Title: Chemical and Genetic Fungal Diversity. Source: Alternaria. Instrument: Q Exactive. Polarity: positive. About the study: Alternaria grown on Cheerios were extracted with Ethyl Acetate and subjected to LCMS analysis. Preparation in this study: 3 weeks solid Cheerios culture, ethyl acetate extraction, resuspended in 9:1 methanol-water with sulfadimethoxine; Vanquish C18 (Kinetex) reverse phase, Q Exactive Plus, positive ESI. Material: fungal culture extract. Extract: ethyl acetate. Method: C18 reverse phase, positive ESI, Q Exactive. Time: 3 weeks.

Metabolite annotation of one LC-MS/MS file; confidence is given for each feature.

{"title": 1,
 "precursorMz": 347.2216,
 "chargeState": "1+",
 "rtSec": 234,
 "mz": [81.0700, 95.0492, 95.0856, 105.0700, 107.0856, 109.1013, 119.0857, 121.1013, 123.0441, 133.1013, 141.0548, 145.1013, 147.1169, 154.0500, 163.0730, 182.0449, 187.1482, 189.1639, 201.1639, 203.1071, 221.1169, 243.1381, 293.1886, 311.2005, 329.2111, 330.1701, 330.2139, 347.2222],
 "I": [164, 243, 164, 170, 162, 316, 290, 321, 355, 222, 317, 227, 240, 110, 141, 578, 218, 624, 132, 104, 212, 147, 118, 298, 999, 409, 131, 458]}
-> The ion is C21H31O4+. (p = 1.00).
Peak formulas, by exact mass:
81.0700 C6H9+
95.0492 C6H7O+
95.0856 C7H11+
105.0700 C8H9+
107.0856 C8H11+
109.1013 C8H13+
119.0857 C9H11+
123.0441 C7H7O2+
133.1013 C10H13+
141.0548 C7H9O3+
145.1013 C11H13+
147.1169 C11H15+
187.1482 C14H19+ (C7H12O4 lost)
189.1639 C14H21+ (C7H10O4 lost)
201.1639 C15H21+ (C6H10O4 lost)
203.1071 C13H15O2+ (C8H16O2 lost)
221.1169 C13H17O3+ (C8H14O lost)
243.1381 C16H19O2+ (C5H12O2 lost)
311.2005 C21H27O2+ (2 H2O lost)
329.2111 C21H29O3+ (H2O lost)
347.2222 precursor

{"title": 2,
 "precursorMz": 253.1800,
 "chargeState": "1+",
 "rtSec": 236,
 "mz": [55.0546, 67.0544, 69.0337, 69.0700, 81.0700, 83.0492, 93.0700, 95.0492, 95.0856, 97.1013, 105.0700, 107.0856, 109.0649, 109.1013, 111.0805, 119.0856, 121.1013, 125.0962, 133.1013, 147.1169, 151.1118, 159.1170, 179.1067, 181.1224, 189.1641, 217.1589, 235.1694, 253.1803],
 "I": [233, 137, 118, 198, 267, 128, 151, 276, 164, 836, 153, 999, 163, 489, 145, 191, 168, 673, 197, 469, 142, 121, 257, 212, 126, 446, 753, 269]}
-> Ion C15H25O3+, likely [M+H]+ of C15H24O3; structure open. (p = 0.79).
Peak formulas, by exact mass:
55.0546 C4H7+ (C11H18O3 lost)
67.0544 C5H7+ (C10H18O3 lost)
69.0337 C4H5O+ (C11H20O2 lost)
69.0700 C5H9+ (C10H16O3 lost)
81.0700 C6H9+ (C9H16O3 lost)
83.0492 C5H7O+ (C10H18O2 lost)
93.0700 C7H9+ (C8H16O3 lost)
95.0492 C6H7O+ (C9H18O2 lost)
95.0856 C7H11+ (C8H14O3 lost)
97.1013 C7H13+ (C8H12O3 lost)
105.0700 C8H9+ (C7H16O3 lost)
107.0856 C8H11+ (C7H14O3 lost)
109.0649 C7H9O+ (C8H16O2 lost)
109.1013 C8H13+ (C7H12O3 lost)
111.0805 C7H11O+ (C8H14O2 lost)
119.0856 C9H11+ (C6H14O3 lost)
125.0962 C8H13O+ (C7H12O2 lost)
133.1013 C10H13+ (C5H12O3 lost)
147.1169 C11H15+ (C4H10O3 lost)
151.1118 C10H15O+ (C5H10O2 lost)
159.1170 C12H15+ (C3H10O3 lost)
179.1067 C11H15O2+ (C4H10O lost)
181.1224 C11H17O2+ (C4H8O lost)
189.1641 C14H21+ (CH2O2 + H2O lost)
217.1589 C15H21O+ (2 H2O lost)
235.1694 C15H23O2+ (H2O lost)
253.1803 precursor

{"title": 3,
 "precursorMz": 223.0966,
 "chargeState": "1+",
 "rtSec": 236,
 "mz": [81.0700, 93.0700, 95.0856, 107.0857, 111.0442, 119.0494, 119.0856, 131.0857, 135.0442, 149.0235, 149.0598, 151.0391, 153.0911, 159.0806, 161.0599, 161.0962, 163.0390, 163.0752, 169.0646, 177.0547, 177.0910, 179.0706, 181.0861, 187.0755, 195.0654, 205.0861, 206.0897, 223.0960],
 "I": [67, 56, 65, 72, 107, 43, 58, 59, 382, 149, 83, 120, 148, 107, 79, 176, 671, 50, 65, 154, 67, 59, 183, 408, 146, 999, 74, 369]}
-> The ion is C12H15O4+. (p = 1.00).
Peak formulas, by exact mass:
81.0700 C6H9+ (C6H6O4 lost)
93.0700 C7H9+ (C5H6O4 lost)
95.0856 C7H11+ (C5H4O4 lost)
107.0857 C8H11+ (C4H4O4 lost)
111.0442 C6H7O2+ (C6H8O2 lost)
119.0494 C8H7O+ (C4H8O3 lost)
119.0856 C9H11+ (C3H4O4 lost)
131.0857 C10H11+ (C2H4O4 lost)
135.0442 C8H7O2+ (C4H8O2 lost)
149.0235 C8H5O3+ (C4H10O lost)
149.0598 C9H9O2+ (C3H6O2 lost)
151.0391 C8H7O3+ (C4H8O lost)
153.0911 C9H13O2+ (C3H2O2 lost)
159.0806 C11H11O+ (CH2O2 + H2O lost)
161.0599 C10H9O2+ (C2H6O2 lost)
161.0962 C11H13O+ (CH2O3 lost)
163.0390 C9H7O3+ (C3H8O lost)
163.0752 C10H11O2+ (C2H4O2 lost)
169.0646 C12H9O+ (3 H2O lost)
177.0547 C10H9O3+ (C2H6O lost)
177.0910 C11H13O2+ (CH2O2 lost)
179.0706 C10H11O3+ (C2H4O lost)
181.0861 C10H13O3+ (C2H2O lost)
187.0755 C12H11O2+ (2 H2O lost)
195.0654 C10H11O4+ (C2H4 lost)
205.0861 C12H13O3+ (H2O lost)
223.0960 precursor
